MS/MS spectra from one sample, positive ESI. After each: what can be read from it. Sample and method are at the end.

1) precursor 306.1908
0-10% at m/z 81.0706 [C6H9+]; 99.0447 [C5H7O2+]; 107.0861 [C8H11+]; 125.0601 [C7H9O2+]; 143.0706 [C7H11O3+]; 161.1328 [C12H17+]; 165.1278 [C11H17O+]; 171.1171 [C13H15+]; 229.1438 [C12H21O4+ loss of C2H7NO2].
10-50% at m/z 93.0705 [C7H9+]; 95.0861 [C7H11+]; 97.0654 [C6H9O+]; 109.0653 [C7H9O+]; 121.0652 [C8H9O+]; 139.0757 [C8H11O2+]; 147.1171 [C11H15+]; 157.0862 [C8H13O3+]; 159.0656 [C7H11O4+]; 169.1227 [C10H17O2+]; 175.1121 [C12H15O+]; 189.1279 [C13H17O+]; 193.1228 [C12H17O2+]; 199.1123; 207.1385 [C13H19O2+ loss of CH9NO4]; 211.1333 [C12H19O3+ loss of C2H9NO3]; 253.1438 [C14H21O4+ loss of 2 H2O + NH3].
50-100% at m/z 217.1227 [C14H17O2+ loss of H11NO4]; 235.1332 [C14H19O3+ loss of H9NO3].
-> C14H28NO6+; most likely C14H24O6 as [M+NH4]+. No structure assigned. It comes off at 10.7 min.
Possible structures for C14H24O6 [M+NH4]+ (probability): 3,10-dihydroxy-4,9-dimethyldodec-6-enedioic acid, CC(CC=CCC(C)C(O)CC(=O)O)C(O)CC(=O)O, p=0.29; something else, p=0.71

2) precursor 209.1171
10-50% at m/z 69.0352; 83.0508; 83.0872; 93.0705 [C7H9+]; 95.0861 [C7H11+]; 97.0654 [C6H9O+]; 107.0861 [C8H11+]; 109.1017 [C8H13+]; 111.0446 [C6H7O2+ loss of C6H10O]; 121.0652 [C8H9O+ loss of C4H8O2]; 123.1172 [C9H15+ loss of C3H2O3]; 124.0761; 125.0965 [C8H13O+ loss of C4H4O2]; 135.0444 [C8H7O2+ loss of C4H10O]; 139.1120 [C9H15O+ loss of C3H2O2]; 145.1015 [C11H13+ loss of CH2O2 + H2O]; 151.1121 [C10H15O+ loss of C2H2O2]; 163.1120 [C11H15O+ loss of CH2O2]; 167.1434; 173.1328; 191.1070 [C12H15O2+ loss of H2O]; 209.1167 [C12H17O3+ (precursor)].
50-100% at m/z 121.1016 [C9H13+ loss of C3H4O3]; 131.0859 [C10H11+ loss of C2H6O3]; 133.1015 [C10H13+ loss of C2H4O3]; 149.0965 [C10H13O+ loss of C2H4O2]; 167.1070 [C10H15O2+ loss of C2H2O]; 191.1435.
-> Ion formula C12H17O3+; adduct and structure open. It comes off at 10.7 min.

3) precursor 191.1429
0-10% at m/z 81.0705 [C6H9+]; 97.1017 [C7H13+ loss of C6H6O]; 108.9046; 149.1325 [C11H17+ loss of C2H2O]; 149.9312; 163.1123 [C11H15O+ loss of C2H4].
10-50% at m/z 59.0501 [C3H7O+]; 69.0344 [C4H5O+]; 91.0548 [C7H7+]; 93.0705 [C7H9+ loss of C6H10O]; 95.0862 [C7H11+ loss of C6H8O]; 99.0809 [C6H11O+ loss of C7H8]; 105.0704 [C8H9+ loss of C5H10O]; 107.0861 [C8H11+ loss of C5H8O]; 109.1018 [C8H13+ loss of C5H6O]; 121.1016 [C9H13+ loss of C4H6O]; 135.0806 [C9H11O+ loss of C4H8]; 145.1015 [C11H13+ loss of C2H6O]; 147.1171 [C11H15+ loss of C2H4O]; 149.0964 [C10H13O+ loss of C3H6]; 173.0960.
50-100% at m/z 119.0860 [C9H11+ loss of C4H8O]; 131.0860 [C10H11+ loss of C3H8O]; 133.1015 [C10H13+ loss of C3H6O]; 146.0604; 173.0433; 173.1328 [C13H17+ loss of H2O]; 191.1436 [C13H19O+ (precursor)].
-> Ion formula C13H19O+; adduct and structure open. It comes off at 10.7 min.

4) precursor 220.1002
0-10% at m/z 61.0115 [C2H5S+]; 102.0556 [C4H8NO2+]; 161.0601; 174.0950 [C8H16NOS+ loss of CH2O2]; 188.1544; 202.0873.
10-50% at m/z 56.0504 [C3H6N+]; 71.0500 [C4H7O+ (*C(=O)CCC)]; 126.0917 [C7H12NO+ loss of C2H6O2S]; 133.0321 [C5H9O2S+ (*C(CCSC)C(=O)O)]; 172.0971 [C8H14NO3+ loss of CH4S]; 174.1568.
50-100% at m/z 104.0534 [C4H10NS+]; 150.0586 [C5H12NO2S+ (*NC(CCSC)C(=O)O)].
-> Level 2: Met-C4:0 | C9H17NO3S | [M+H]+ | C(=O)(CCC)NC(CCSC)C(=O)O. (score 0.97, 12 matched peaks). It comes off at 10.7 min.

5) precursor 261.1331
0-10% at m/z 67.0551 [C5H7+]; 69.0708 [C5H9+]; 81.0707 [C6H9+]; 107.0498 [C7H7O+]; 111.0445 [C6H7O2+]; 111.0810 [C7H11O+]; 115.0758 [C6H11O2+]; 119.0859 [C9H11+]; 137.0964 [C9H13O+]; 171.0810 [C12H11O+ loss of H10O5].
10-50% at m/z 91.0548 [C7H7+]; 93.0705 [C7H9+]; 97.0654 [C6H9O+]; 107.0861 [C8H11+]; 109.1017 [C8H13+]; 125.0965 [C8H13O+]; 127.1122 [C8H15O+]; 133.1015 [C10H13+]; 151.1121 [C10H15O+]; 153.0913 [C9H13O2+]; 171.1020 [C9H15O3+ loss of C3H6O3]; 189.0916 [C12H13O2+ loss of H8O4]; 207.1020 [C12H15O3+ loss of 3 H2O]; 215.1285 [C11H19O4+ loss of CH2O2]; 225.1126 [C12H17O4+ loss of 2 H2O].
50-100% at m/z 161.0964 [C11H13O+]; 179.1071 [C11H15O2+ loss of CH6O4]; 197.1177 [C11H17O3+ loss of CH2O2 + H2O].
-> C12H21O6+; most likely C12H20O6 as [M+H]+. No structure assigned. It comes off at 10.7 min.
Possible structures for C12H20O6 [M+H]+ (probability): O=C(O)CCCCCCCC(=O)CC(O)C(=O)O (in silico), p=0.07; 8-[(2S,4S)-2,4-dihydroxy-3-oxooxolan-2-yl]octanoic acid, O=C(O)CCCCCCCC1(O)OCC(O)C1=O, p=0.04; something else, p=0.89

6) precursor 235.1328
10-50% at m/z 79.0551 [C6H7+]; 81.0706 [C6H9+]; 93.0705 [C7H9+]; 95.0862 [C7H11+]; 105.0704 [C8H9+]; 107.0861 [C8H11+]; 109.0652 [C7H9O+]; 119.0859 [C9H11+]; 133.0652 [C9H9O+]; 133.1016 [C10H13+]; 135.0807 [C9H11O+]; 145.0651 [C10H9O+ loss of C4H10O2]; 145.1013 [C11H13+ loss of C3H6O3]; 147.1169 [C11H15+ loss of C3H4O3]; 157.1014 [C12H13+ loss of C2H6O3]; 161.0600 [C10H9O2+ loss of C4H10O]; 171.1171 [C13H15+ loss of CH2O2 + H2O]; 179.1068 [C11H15O2+ loss of C3H4O]; 189.0901; 189.1278 [C13H17O+ loss of CH2O2]; 191.0819; 199.1123 [C14H15O+ loss of 2 H2O].
50-100% at m/z 121.0652 [C8H9O+]; 175.1121 [C12H15O+ loss of C2H4O2]; 217.0505; 217.0977; 217.1228 [C14H17O2+ loss of H2O]; 235.1331 [C14H19O3+ (precursor)].
-> Ion formula C14H19O3+; adduct and structure open. Possibly an in-source product of scan 1. It comes off at 10.7 min.

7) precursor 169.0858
0-10% at m/z 69.0707 [C5H9+]; 79.0550 [C6H7+ loss of C3H6O3]; 93.0342; 93.0705 [C7H9+ loss of C2H4O3]; 95.0861 [C7H11+ loss of C2H2O3]; 107.0861 [C8H11+ loss of CH2O3]; 109.1012; 110.0686; 123.1171; 125.0601 [C7H9O2+ loss of C2H4O]; 127.0758 [C7H11O2+ loss of C2H2O]; 133.1016; 151.0755 [C9H11O2+ loss of H2O]; 151.1120; 169.0867 [C9H13O3+ (precursor)].
10-50% at m/z 81.0706 [C6H9+ loss of C3H4O3]; 111.0445 [C6H7O2+ loss of C3H6O]; 123.0808 [C8H11O+ loss of CH2O2].
50-100% at m/z 109.0653 [C7H9O+ loss of C2H4O2].
-> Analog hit: 4-hydroxy-3-methylbenzoic acid | Cc1cc(C(=O)O)ccc1O | [M+H]+ | delta +16.0313 | +CH4. So [M+H]+ of C9H12O3. The scaffold is a hypothesis. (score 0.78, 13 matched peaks). It comes off at 10.7 min.

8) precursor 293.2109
10-50% at m/z 67.0551 [C5H7+]; 79.0551 [C6H7+]; 83.0863 [C6H11+]; 91.0548 [C7H7+]; 93.0705 [C7H9+]; 97.0655 [C6H9O+]; 107.0861 [C8H11+]; 109.0653 [C7H9O+]; 119.0860 [C9H11+]; 121.1017 [C9H13+]; 123.0809 [C8H11O+]; 131.0859 [C10H11+]; 135.1170 [C10H15+]; 145.1015 [C11H13+]; 147.1172 [C11H15+]; 149.0964 [C10H13O+]; 159.1172 [C12H15+]; 163.1120 [C11H15O+]; 177.0551; 275.0551; 293.2085.
50-100% at m/z 69.0707 [C5H9+]; 81.0707 [C6H9+]; 95.0862 [C7H11+]; 105.0705 [C8H9+]; 133.1016 [C10H13+]; 137.0462; 275.2013 [C18H27O2+ loss of H2O].
-> Ion formula C18H29O3+; adduct and structure open. Likely class: Fatty Acyls. It comes off at 10.7 min.

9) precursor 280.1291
0-10% at m/z 70.0660 [C4H8N+]; 97.0654 [C6H9O+]; 101.0603; 135.0807; 137.0714; 150.0271; 155.0817; 162.0550; 166.0870; 183.0770 [C8H11N2O3+ loss of C5H7NO]; 188.1441; 216.1023; 234.1481; 235.1273; 262.1201 [C13H16N3O3+ loss of H2O]; 280.1294 [C13H18N3O4+ (precursor)].
10-50% at m/z 120.0812 [C8H10N+]; 149.0237 [C8H5O3+]; 165.0662 [C8H9N2O2+].
50-100% at m/z 234.1243 [C12H16N3O2+ loss of CH2O2].
-> Tentative composition C13H18N3O4+. It comes off at 10.7 min.
Possible structures for C13H17N3O4 [M+H]+ (probability): Cc1nn(C)c(=O)c(C(=O)N2CCCC2C(=O)O)c1C, p=0.30; something else, p=0.70

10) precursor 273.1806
0-10% at m/z 69.0707; 81.0706; 84.0814; 93.0706; 95.0862; 107.0860; 109.0653; 109.1018; 121.1016; 123.0809 [C8H11O+]; 125.0965; 139.0756; 142.0865 [C7H12NO2+]; 145.1015; 156.1022 [C8H14NO2+]; 159.1170; 173.1331; 219.1382.
10-50% at m/z 72.0816 [C4H10N+]; 114.0918 [C6H12NO+]; 118.0867 [C5H12NO2+]; 132.1022 [C6H14NO2+].
50-100% at m/z 86.0971 [C5H12N+]; 128.1073 [C7H14NO+].
-> C13H25N2O4+; most likely C13H24N2O4 as [M+H]+. No structure assigned. It comes off at 10.7 min.

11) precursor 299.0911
0-10% at m/z 61.0293; 71.0499; 85.0291 [C4H5O2+]; 87.0446 [C4H7O2+]; 99.0446 [C5H7O2+]; 103.0395 [C4H7O3+]; 119.0496; 119.0859 [C9H11+]; 123.0806; 147.0655; 151.0393; 161.0600 [C10H9O2+]; 165.0759; 189.0547 [C11H9O3+]; 217.1227; 234.1242; 235.1308; 239.0704 [C15H11O3+ loss of C2H4O2]; 253.0862 [C16H13O3+ loss of CH2O2]; 266.0576 [C16H10O4+•].
10-50% at m/z 69.0343 [C4H5O+]; 83.0498 [C5H7O+]; 107.0860; 111.0445 [C6H7O2+]; 129.0549 [C6H9O3+]; 135.0807 [C9H11O+].
50-100% at m/z 281.0812 [C17H13O4+ loss of H2O]; 299.0917 [C17H15O5+ (precursor)].
-> Tentative composition C17H15O5+. It comes off at 10.7 min.

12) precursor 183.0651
0-10% at m/z 67.0550; 81.0705; 95.0860 [C7H11+ loss of C2O4]; 105.0341; 105.0451; 109.1016; 119.0858; 121.1015; 123.1169; 124.0475; 137.0963; 147.0806; 165.0912.
10-50% at m/z 95.0496 [C6H7O+ loss of C3H4O3]; 123.0806; 140.0469 [C7H8O3+•]; 155.0704 [C8H11O3+ loss of CO]; 183.0656 [C9H11O4+ (precursor)].
50-100% at m/z 123.0443 [C7H7O2+ loss of C2H4O2].
-> C9H11O4+; most likely C9H10O4 as [M+H]+. No structure assigned. It comes off at 10.7 min.
Possible structures for C9H10O4 [M+H]+ (probability): Syringaldehyde, COc1cc(C=O)cc(OC)c1O, p=0.28; 5-hydroxy-2,4-dimethoxybenzaldehyde, COc1cc(OC)c(C=O)cc1O, p=0.03; 4-hydroxy-2,5-dimethoxybenzaldehyde, COc1cc(C=O)c(OC)cc1O, p=0.03; something else, p=0.66

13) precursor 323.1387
0-10% at m/z 60.0566; 81.0706; 91.0549 [C7H7+]; 95.0498 [C6H7O+]; 95.0861; 104.0534; 105.0704; 109.0653; 109.1017; 120.0812; 127.0871; 130.0655 [C9H8N+]; 150.0916; 158.0602; 164.0708 [C9H10NO2+]; 182.0817; 221.1159; 259.1229 [C18H15N2+ loss of CH2O2 + H2O].
10-50% at m/z 178.0867 [C10H12NO2+]; 277.1340 [C18H17N2O+ loss of CH2O2]; 305.1289 [C19H17N2O2+ loss of H2O].
50-100% at m/z 132.0811 [C9H10N+]; 220.1124 [C16H14N+].
-> C19H19N2O3+; most likely C19H18N2O3 as [M+H]+. No structure assigned. It comes off at 10.8 min.
Possible structures for C19H18N2O3 [M+H]+ (probability): O=C(CNC(Cc1ccccc1)C(=O)O)c1c[nH]c2ccccc12 (in silico), p=0.19; something else, p=0.81

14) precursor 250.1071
0-10% at m/z 130.0655 [C9H8N+]; 131.0495; 133.1015 [C10H13+]; 151.1120 [C10H15O+ loss of C3HNO3]; 169.1227; 179.1071; 187.0954; 197.1176; 232.0972.
10-50% at m/z 204.1023 [C12H14NO2+ loss of CH2O2]; 215.1282.
50-100% at m/z 186.0917 [C12H12NO+ loss of CH2O2 + H2O].
-> Tentative composition C13H16NO4+. It comes off at 10.8 min.

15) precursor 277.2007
10-50% at m/z 67.0551 [C5H7+]; 69.0707 [C5H9+]; 71.0500 [C4H7O+]; 79.0550 [C6H7+]; 85.0655 [C5H9O+]; 87.0447 [C4H7O2+]; 93.0705 [C7H9+]; 97.0654 [C6H9O+]; 107.0860 [C8H11+]; 113.0602 [C6H9O2+]; 119.0858 [C9H11+]; 131.0859 [C10H11+]; 133.1015 [C10H13+]; 135.0807 [C9H11O+]; 135.1171 [C10H15+]; 145.1014 [C11H13+]; 149.0963 [C10H13O+]; 163.1484 [C12H19+]; 195.1746 [C13H23O+ loss of CH6O4]; 205.1593 [C14H21O+ loss of H8O4]; 223.1696 [C14H23O2+ loss of 3 H2O]; 231.1130.
50-100% at m/z 81.0706 [C6H9+]; 95.0861 [C7H11+]; 109.1017 [C8H13+]; 121.1016 [C9H13+]; 177.1642 [C13H21+]; 187.1486 [C14H19+ loss of H10O5].
-> C14H29O5+; most likely C14H28O5 as [M+H]+. No structure assigned. It comes off at 10.8 min.

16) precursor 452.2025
0-10% at m/z 84.0815; 116.0711; 124.0397 [C6H6NO2+]; 142.0267; 150.0553 [C8H8NO2+]; 206.0818; 225.1026 [C14H13N2O+]; 269.0927; 275.2017; 325.1190 [C18H17N2O4+]; 327.1343; 343.1295 [C18H19N2O5+]; 417.1667 [C21H25N2O7+ loss of H2O + NH3].
10-50% at m/z 57.0344 [C3H5O+]; 75.0448 [C3H7O2+]; 106.0657 [C7H8N+]; 132.0447 [C8H6NO+]; 224.0380.
50-100% at m/z 93.0552 [C3H9O3+].
-> C21H30N3O8+; most likely C21H26N2O8 as [M+NH4]+. No structure assigned. Likely class: Benzene and substituted derivatives. It comes off at 10.8 min.
Possible structures for C21H26N2O8 [M+NH4]+ (probability): O=C(Nc1ccc(Cc2ccc(NC(=O)OCC(O)CO)cc2)cc1)OCC(O)CO (in silico), p=0.21; O=C(Nc1ccc(Cc2ccc(NC(=O)OC(CO)CO)cc2)cc1)OC(CO)CO, p=0.06; something else, p=0.73

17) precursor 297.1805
0-10% at m/z 85.0654; 109.0652; 111.0447; 167.0455 [C7H7N2O3+]; 167.1070; 209.1173; 234.1245.
10-50% at m/z 182.1181 [C10H16NO2+].
50-100% at m/z 70.0659 [C4H8N+]; 154.1229 [C9H16NO+].
-> C15H25N2O4+; most likely C15H24N2O4 as [M+H]+. No structure assigned. It comes off at 10.8 min.

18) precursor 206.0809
0-10% at m/z 95.0861; 119.0495; 131.0740; 132.0810 [C9H10N+ (*Cc1c[nH]c2ccccc12)]; 147.0443; 175.0393; 189.0744.
10-50% at m/z 130.0654 [C9H8N+ indolylmethyl (quinolinium)]; 144.0811 [C10H10N+ loss of CH2O3]; 146.0602 [C9H8NO+ loss of C2H4O2]; 170.0603 [C11H8NO+ loss of 2 H2O]; 188.0353.
50-100% at m/z 118.0655 [C8H8N+ (*c1c[nH]c2ccccc12)]; 160.0759 [C10H10NO+ loss of CH2O2]; 188.0708 [C11H10NO2+ loss of H2O]; 206.0815 [C11H12NO3+ (precursor)].
-> [M+H]+, C11H11NO3, O=C(O)C(O)Cc1c[nH]c2ccccc12, Indolelactic acid [level 2]. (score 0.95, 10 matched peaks). It comes off at 10.8 min.

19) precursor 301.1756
0-10% at m/z 81.0706; 86.0972; 93.0706; 95.0862; 97.0654 [C6H9O+]; 99.0810; 107.0497; 107.0860; 109.0653; 119.0860; 121.0651 [C8H9O+]; 121.1016; 123.0808; 125.0965; 137.0236; 137.0964; 145.0649; 149.0601; 170.0813 [C8H12NO3+]; 179.1071; 185.0937 [C8H13N2O3+]; 196.1339 [C11H18NO2+]; 247.1704; 255.1122; 283.1667 [C14H23N2O4+ loss of H2O].
10-50% at m/z 100.0762 [C5H10NO+]; 168.1386 [C10H18NO+].
50-100% at m/z 70.0659 [C4H8N+].
-> C14H25N2O5+; most likely C14H24N2O5 as [M+H]+. No structure assigned. It comes off at 10.8 min.

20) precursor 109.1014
0-10% at m/z 53.0396 [C4H5+ loss of C4H8]; 55.0552 [C4H7+ loss of C4H6]; 65.0395 [C5H5+ loss of C3H8]; 69.0344; 69.0708; 82.0738; 86.0070; 88.0049; 91.0549; 94.0419; 107.0861.
10-50% at m/z 81.0343; 87.0047.
50-100% at m/z 67.0551 [C5H7+ loss of C3H6]; 79.0550 [C6H7+ loss of C2H6]; 81.0706 [C6H9+ loss of C2H4]; 109.1017 [C8H13+ (precursor)].
-> Ion formula C8H13+; adduct and structure open. It comes off at 10.8 min.

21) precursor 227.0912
0-10% at m/z 85.0655 [C5H9O+]; 93.0706 [C7H9+]; 97.0654 [C6H9O+]; 115.0758 [C6H11O2+]; 145.1016; 151.0757 [C9H11O2+ loss of C2H4O3]; 173.1330; 181.1226; 191.1434.
10-50% at m/z 95.0498 [C6H7O+]; 99.0447 [C5H7O2+]; 107.0861 [C8H11+]; 109.0653 [C7H9O+]; 109.1017 [C8H13+]; 121.1016 [C9H13+]; 123.0809 [C8H11O+]; 133.1015; 135.0808 [C9H11O+ loss of C2H4O4]; 139.0757 [C8H11O2+ loss of C3H4O3]; 149.0966 [C10H13O+ loss of CH2O4]; 153.0913 [C9H13O2+ loss of C2H2O3]; 163.1125; 167.1072; 191.0707 [C11H11O3+ loss of 2 H2O]; 191.1071; 209.1175.
50-100% at m/z 163.0757 [C10H11O2+ loss of CH2O2 + H2O]; 167.0706 [C9H11O3+ loss of C2H4O2].
-> Ion formula C11H15O5+; adduct and structure open. It comes off at 10.8 min.

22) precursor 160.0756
0-10% at m/z 85.0655; 96.0895; 105.0704; 113.9642; 117.0578; 119.0692; 131.0734; 133.0652; 143.0860.
10-50% at m/z 132.0812 [C9H10N+ loss of CO]; 160.0760 [C10H10NO+ (precursor)].
50-100% at m/z 118.0656 [C8H8N+ loss of C2H2O].
-> Ion formula C10H10NO+; adduct and structure open. May be an in-source fragment. It comes off at 10.8 min.

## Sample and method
Source: Mus musculus
Acquired on: Q-Exactive
Study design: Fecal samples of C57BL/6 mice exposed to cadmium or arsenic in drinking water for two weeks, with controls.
Material: feces
Strain: C57BL/6
Medium: drinking water
Method: nanoLC Q-Exactive positive DDA
Time: 2 weeks exposure
Study: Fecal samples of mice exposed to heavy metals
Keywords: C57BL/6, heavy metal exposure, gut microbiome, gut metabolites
